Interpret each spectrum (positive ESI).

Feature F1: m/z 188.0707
over 33%: [146.060 [C9H8NO+]	174.055 [C10H8NO2+]	188.071 [C11H10NO2+ (precursor)]]
up to 8%: [128.050 [C9H6N+]]
Result: Composition C11H10NO2+; not identified further. tR 392 s.

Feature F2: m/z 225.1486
over 33%: [121.101 [C9H13+]]
8 to 33%: [161.133 [C12H17+]	207.138 [C13H19O2+]	225.149 [C13H21O3+ (precursor)]]
up to 8%: [105.070 [C8H9+]	119.086 [C9H11+]	149.096 [C10H13O+]	165.091 [C10H13O2+]	179.143 [C12H19O+]]
Result: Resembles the [M+H]+ spectrum of 2-Methyl-3-methoxy-4-phenylbutyric acid (COC(Cc1ccccc1)C(C)C(=O)O, m/z 209.1172); the precursor differs by +CH4. 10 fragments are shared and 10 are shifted. So [M+H]+ of C13H20O3. The scaffold is a hypothesis. tR 395 s.

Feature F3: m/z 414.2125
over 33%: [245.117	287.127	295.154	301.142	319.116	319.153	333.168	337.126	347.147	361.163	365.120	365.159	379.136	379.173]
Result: Unknown. tR 402 s.

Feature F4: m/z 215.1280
over 33%: [119.086 [C9H11+]	137.096 [C9H13O+]	165.091 [C10H13O2+]]
8 to 33%: [91.055 [C7H7+]	93.070 [C7H9+]	95.086 [C7H11+]	109.102 [C8H13+]	147.081 [C10H11O+]	155.107 [C9H15O2+]	183.102 [C10H15O3+]	201.112 [C10H17O4+]]
up to 8%: [99.045 [C5H7O2+]	101.024 [C4H5O3+]	197.117 [C11H17O3+]]
Result: Ion C11H19O4+, likely [M+H]+ of C11H18O4; structure open. tR 412 s.
Structure candidates for C11H18O4 [M+H]+, most likely first: 3-cyclohexyl-4-methoxy-4-oxobutanoic acid, COC(=O)C(CC(=O)O)C1CCCCC1, p=8% | 2-(cyclohexylmethyl)-3-methoxy-3-oxopropanoic acid, COC(=O)C(CC1CCCCC1)C(=O)O, p=4% | something else, p=88%

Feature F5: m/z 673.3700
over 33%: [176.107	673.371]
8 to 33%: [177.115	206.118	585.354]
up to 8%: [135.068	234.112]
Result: No annotation. tR 413 s.

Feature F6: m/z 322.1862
over 33%: [95.086 [C7H11+]	163.075 [C10H11O2+]	167.107 [C10H15O2+]	177.091 [C11H13O2+]	205.086 [C12H13O3+]	223.097 [C12H15O4+]	241.107 [C12H17O5+]	273.133 [C13H21O6+]]
8 to 33%: [107.086 [C8H11+]	135.081 [C9H11O+]	155.070 [C8H11O3+]	181.086	191.070 [C11H11O3+]	195.102 [C11H15O3+]]
Result: Ion C14H28NO7+, likely [M+NH4]+ of C14H24O7; structure open. tR 427 s.

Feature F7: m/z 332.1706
over 33%: [223.097 [C12H15O4+]	233.081 [C13H13O4+]	237.112 [C13H17O4+]	251.091 [C13H15O5+]	265.107 [C14H17O5+]	283.118 [C14H19O6+]]
8 to 33%: [149.096 [C10H13O+]	167.034 [C8H7O4+]	177.091 [C11H13O2+]	181.050 [C9H9O4+]	191.070	195.102 [C11H15O3+]	205.086 [C12H13O3+]	255.123 [C13H19O5+]]
Result: Ion C15H26NO7+, likely [M+NH4]+ of C15H22O7; structure open. tR 432 s.

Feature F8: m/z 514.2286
over 33%: [109.065 [C7H9O+]	285.113	299.129	327.123	341.139	359.149	369.134 [C21H21O6+]	373.129	387.144 [C21H23O7+]	405.155 [C21H25O8+]	415.133	419.172 [C22H27O8+]	447.162	465.178 [C23H29O10+]]
Result: Composition C24H36NO11+; not identified further. tR 444 s.

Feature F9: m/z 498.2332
over 33%: [241.123 [C16H17O2+]	283.133	297.149	311.128	325.144	329.138	343.154	357.170 [C21H25O5+]	371.149 [C21H23O6+]	385.165 [C22H25O6+]	403.177 [C22H27O7+]	431.170	449.188	463.197 [C24H31O9+]]
Result: Ion C24H36NO10+, likely [M+NH4]+ of C24H32O10; structure open. tR 452 s.

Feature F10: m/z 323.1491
over 33%: [109.065 [C7H9O+]	127.076 [C7H11O2+]	203.107 [C13H15O2+]	217.123 [C14H17O2+]	231.102 [C14H15O3+]	245.118 [C15H17O3+]	263.127	265.144 [C15H21O4+]	291.124 [C16H19O5+]	323.149 [C17H23O6+ (precursor)]]
8 to 33%: [95.050 [C6H7O+]	161.096 [C11H13O+]	169.086 [C9H13O3+]	185.096 [C13H13O+]]
Result: Composition C17H23O6+; not identified further. tR 454 s.

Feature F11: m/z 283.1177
over 33%: [209.081 [C11H13O4+]]
8 to 33%: [109.065 [C7H9O+]	125.096 [C8H13O+]	149.060 [C9H9O2+]	165.091 [C10H13O2+]	191.107 [C12H15O2+]	223.133	227.091 [C11H15O5+]]
up to 8%: [107.086 [C8H11+]	163.075 [C10H11O2+]	191.070 [C11H11O3+]	205.123 [C13H17O2+]	233.118	251.128]
Result: Ion C14H19O6+, likely [M+H]+ of C14H18O6; structure open. tR 474 s.

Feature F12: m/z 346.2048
over 33%: [110.060 [C6H8NO+]	176.074 [C7H14NO2S+]	194.085 [C7H16NO3S+]	298.201 [C16H28NO4+]	346.205 [C17H32NO4S+ (precursor)]]
8 to 33%: [128.071 [C6H10NO2+]	158.064 [C7H12NOS+]	159.048 [C7H11O2S+]	328.194]
up to 8%: [129.055 [C6H9O3+]	135.117 [C10H15+]]
Result: Tentative composition C17H32NO4S+. tR 486 s.

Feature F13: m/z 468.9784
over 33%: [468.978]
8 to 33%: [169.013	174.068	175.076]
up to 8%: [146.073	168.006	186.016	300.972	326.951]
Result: Not annotated. tR 490 s.

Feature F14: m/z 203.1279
over 33%: [83.086 [C6H11+]	111.081 [C7H11O+]	139.076 [C8H11O2+]	157.086 [C8H13O3+]	189.112 [C9H17O4+]]
8 to 33%: [143.107 [C8H15O2+]]
up to 8%: [93.070 [C7H9+]	121.065 [C8H9O+]	125.096 [C8H13O+]	129.091 [C7H13O2+]	143.086	171.102 [C9H15O3+]	175.112]
Result: Ion C10H19O4+, likely [M+H]+ of C10H18O4; structure open. Likely class: Fatty Acyls. tR 493 s.
Structure candidates for C10H18O4 [M+H]+, most likely first: 8-ethoxy-8-oxooctanoic acid, CCOC(=O)CCCCCCC(=O)O, p=18% | Dimethyl suberate, COC(=O)CCCCCCC(=O)OC, p=13% | Sebacic acid, O=C(O)CCCCCCCCC(=O)O, p=9% | COC(=O)CCCCCCCC(=O)O, p=8% | something else, p=52%

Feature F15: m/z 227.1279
over 33%: [107.086 [C8H11+]	149.096 [C10H13O+]	167.107 [C10H15O2+]	213.112 [C11H17O4+]]
8 to 33%: [93.070 [C7H9+]	109.102 [C8H13+]	121.102 [C9H13+]	123.081 [C8H11O+]	125.096 [C8H13O+]	135.081 [C9H11O+]	139.112 [C9H15O+]	151.112 [C10H15O+]	177.091 [C11H13O2+]	195.102 [C11H15O3+]]
Result: Ion C12H19O4+, likely [M+H]+ of C12H18O4; structure open. tR 495 s.

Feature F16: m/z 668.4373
over 33%: [88.040 [C3H6NO2+]	668.438 [C36H62NO10+ (precursor)]]
8 to 33%: [85.065 [C5H9O+]	107.086 [C8H11+]	111.081 [C7H11O+]	119.086 [C9H11+]	121.101 [C9H13+]	280.191 [C16H26NO3+]	298.201	650.428 [C36H60NO9+]]
up to 8%: [81.071 [C6H9+]	93.071 [C7H9+]	99.081 [C6H11O+]	155.107 [C9H15O2+]]
Result: Composition C36H62NO10+; not identified further. tR 498 s.

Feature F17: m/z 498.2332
over 33%: [127.039 [C6H7O3+]	128.043	145.050 [C6H9O4+]	311.127	339.122	343.154	371.149	389.160 [C21H25O7+]	403.174	431.163	449.182 [C23H29O9+]]
8 to 33%: [123.081 [C8H11O+]	399.139	417.149]
Result: Ion C24H36NO10+, likely [M+NH4]+ of C24H32O10; structure open. tR 502 s.

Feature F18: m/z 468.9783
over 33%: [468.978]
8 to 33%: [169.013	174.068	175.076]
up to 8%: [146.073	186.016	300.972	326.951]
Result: Unknown. tR 504 s.

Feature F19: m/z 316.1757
over 33%: [165.091 [C10H13O2+]	189.091 [C12H13O2+]	205.122 [C13H17O2+]	221.117 [C13H17O3+]	225.112 [C12H17O4+]	235.097 [C13H15O4+]	249.112 [C14H17O4+]	267.123 [C14H19O5+]	285.133 [C14H21O6+]]
8 to 33%: [145.101 [C11H13+]	149.096 [C10H13O+]	207.102 [C12H15O3+]	223.133 [C13H19O3+]	299.149 [C15H23O6+]]
Result: Ion C15H26NO6+, likely [M+NH4]+ of C15H22O6; structure open. tR 510 s.

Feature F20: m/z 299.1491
over 33%: [165.091 [C10H13O2+]	189.091 [C12H13O2+]	205.122 [C13H17O2+]	221.117 [C13H17O3+]	225.112	235.097 [C13H15O4+]]
8 to 33%: [145.101 [C11H13+]	149.096 [C10H13O+]	161.096 [C11H13O+]	179.107 [C11H15O2+]	193.086 [C11H13O3+]	207.102 [C12H15O3+]	249.112 [C14H17O4+]	267.123 [C14H19O5+]]
Result: Ion C15H23O6+, likely [M+H]+ of C15H22O6; structure open. tR 512 s.

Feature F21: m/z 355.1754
over 33%: [119.086 [C9H11+]	157.102 [C12H13+]	185.096 [C13H13O+]	189.091 [C12H13O2+]	199.112	203.107 [C13H15O2+]	217.123 [C14H17O2+]	227.108 [C15H15O2+]	231.102	245.117 [C15H17O3+]	263.128 [C15H19O4+]	273.112 [C16H17O4+]	305.139 [C17H21O5+]	323.149 [C17H23O6+]]
Result: Ion C18H27O7+, likely [M+H]+ of C18H26O7; structure open. tR 513 s.

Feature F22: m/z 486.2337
over 33%: [229.123 [C15H17O2+]	299.128	317.139	327.123	331.155	345.134	359.150 [C20H23O6+]	377.160 [C20H25O7+]	387.141	391.177 [C21H27O7+]	405.154	419.167	437.183 [C22H29O9+]	451.193]
Result: Ion C23H36NO10+, likely [M+NH4]+ of C23H32O10; structure open. tR 514 s.

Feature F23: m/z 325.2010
over 33%: [113.096 [C7H13O+]	141.091 [C8H13O2+]	145.101 [C11H13+]	159.117 [C12H15+]	173.096 [C12H13O+]	187.112	191.107 [C12H15O2+]	205.122 [C13H17O2+]	215.107	219.102	233.117	237.112	247.133	293.139]
Result: Composition C18H29O5+; not identified further. tR 515 s.

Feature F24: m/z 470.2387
over 33%: [145.086 [C7H13O3+]]
8 to 33%: [283.133	315.159	325.144 [C20H21O4+]	329.139	343.155 [C20H23O5+]	361.128	361.165 [C20H25O6+]	371.149 [C21H23O6+]	375.182 [C21H27O6+]	389.161 [C21H25O7+]	403.176 [C22H27O7+]	421.147	421.194]
Result: Ion C23H36NO9+, likely [M+NH4]+ of C23H32O9; structure open. tR 516 s.

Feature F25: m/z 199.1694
over 33%: [81.071 [C6H9+]	107.086 [C8H11+]	163.148 [C12H19+]	199.169 [C12H23O2+ (precursor)]]
8 to 33%: [79.055 [C6H7+]	83.086 [C6H11+]	85.065 [C5H9O+]	93.070 [C7H9+]	95.086 [C7H11+]	99.081 [C6H11O+]	121.101 [C9H13+]	123.117 [C9H15+]	125.096 [C8H13O+]	167.034]
Result: Composition C12H23O2+; not identified further. tR 521 s.

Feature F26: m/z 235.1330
over 33%: [97.065 [C6H9O+]	147.117 [C11H15+]	175.076 [C11H11O2+]	175.112 [C12H15O+]	203.107 [C13H15O2+]	235.132 [C14H19O3+ (precursor)]]
8 to 33%: [105.070 [C8H9+]	119.086 [C9H11+]	133.101 [C10H13+]	147.081 [C10H11O+]	157.101 [C12H13+]	161.096 [C11H13O+]	179.107 [C11H15O2+]	203.071]
Result: Composition C14H19O3+; not identified further. tR 522 s.

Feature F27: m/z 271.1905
over 33%: [81.071 [C6H9+]	93.070 [C7H9+]	99.081 [C6H11O+]	143.071 [C7H11O3+]	147.117 [C11H15+]	239.164 [C14H23O3+]	271.191 [C15H27O4+ (precursor)]]
8 to 33%: [95.086 [C7H11+]	105.070 [C8H9+]	107.086 [C8H11+]	119.086 [C9H11+]	133.101 [C10H13+]	175.148 [C13H19+]	203.143 [C14H19O+]]
Result: Ion C15H27O4+, likely [M+H]+ of C15H26O4; structure open. tR 522 s.

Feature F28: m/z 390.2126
over 33%: [155.070 [C8H11O3+]	173.081 [C8H13O4+]	373.186 [C18H29O8+]]
8 to 33%: [111.045 [C6H7O2+]	129.055 [C6H9O3+]	217.086	249.112]
up to 8%: [83.050 [C5H7O+]	101.060 [C5H9O2+]	189.091 [C12H13O2+]	221.117	281.139 [C15H21O5+]	309.132	341.163]
Result: Ion C18H32NO8+, likely [M+NH4]+ of C18H28O8; structure open. tR 523 s.
Structure candidates for C18H28O8 [M+NH4]+, most likely first: O=C1CCCCC(=O)OCCOC(=O)CCCCC(=O)OCCCCO1 (in silico), p=11% | something else, p=89%

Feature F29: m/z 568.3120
over 33%: [465.228 [C28H33O6+]	483.239 [C28H35O7+]	501.250 [C28H37O8+]]
8 to 33%: [95.050 [C6H7O+]	111.045 [C6H7O2+]	135.081 [C9H11O+]	137.060 [C8H9O2+]	151.076 [C9H11O2+]	177.091 [C11H13O2+]	203.107 [C13H15O2+]	375.182 [C21H27O6+]	447.217	470.303	519.263]
Result: Ion C29H46NO10+, likely [M+NH4]+ of C29H42O10; structure open. tR 527 s.

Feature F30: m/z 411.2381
over 33%: [181.122 [C11H17O2+]]
8 to 33%: [125.060 [C7H9O2+]	163.112 [C11H15O+]	329.175	361.202 [C21H29O5+]]
up to 8%: [83.050 [C5H7O+]	121.101 [C9H13+]	143.070 [C7H11O3+]	149.060 [C9H9O2+]	157.101 [C12H13+]	273.112	287.164	311.164	347.186 [C20H27O5+]]
Result: Ion C22H35O7+, likely [M+H]+ of C22H34O7; structure open. tR 529 s.

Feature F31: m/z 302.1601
over 33%: [165.091 [C10H13O2+]	225.112 [C12H17O4+]	241.236	285.133]
8 to 33%: [179.107 [C11H15O2+]	181.122 [C11H17O2+]	193.086 [C11H13O3+]	211.097 [C11H15O4+]	253.107 [C13H17O5+]	271.118 [C13H19O6+]]
up to 8%: [127.076 [C7H11O2+]	141.055 [C7H9O3+]	197.117 [C11H17O3+]	240.232]
Result: Ion C14H24NO6+, likely [M+NH4]+ of C14H20O6; structure open. tR 531 s.

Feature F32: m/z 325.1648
over 33%: [197.081 [C10H13O4+]]
8 to 33%: [151.076 [C9H11O2+]	187.112 [C13H15O+]	205.122 [C13H17O2+]	215.107 [C14H15O2+]	233.117 [C14H17O3+]	261.112 [C15H17O4+]	293.138 [C16H21O5+]]
up to 8%: [145.101 [C11H13+]	159.117 [C12H15+]	169.086 [C9H13O3+]	173.096 [C12H13O+]	219.138 [C14H19O2+]	247.133 [C15H19O3+]]
Result: Ion C17H25O6+, likely [M+H]+ of C17H24O6; structure open. tR 535 s.

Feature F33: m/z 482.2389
over 33%: [119.086 [C9H11+]	145.101 [C11H13+]	173.096 [C12H13O+]	295.134	313.143	327.159	345.170 [C20H25O5+]	355.154 [C21H23O5+]	373.165 [C21H25O6+]	387.181 [C22H27O6+]	415.168	433.186 [C23H29O8+]	447.195	482.238 [C24H36NO9+ (precursor)]]
Result: Composition C24H36NO9+; not identified further. tR 538 s.

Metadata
Source given for the study: environmental samples
Acquired on: Q Exactive
Sample: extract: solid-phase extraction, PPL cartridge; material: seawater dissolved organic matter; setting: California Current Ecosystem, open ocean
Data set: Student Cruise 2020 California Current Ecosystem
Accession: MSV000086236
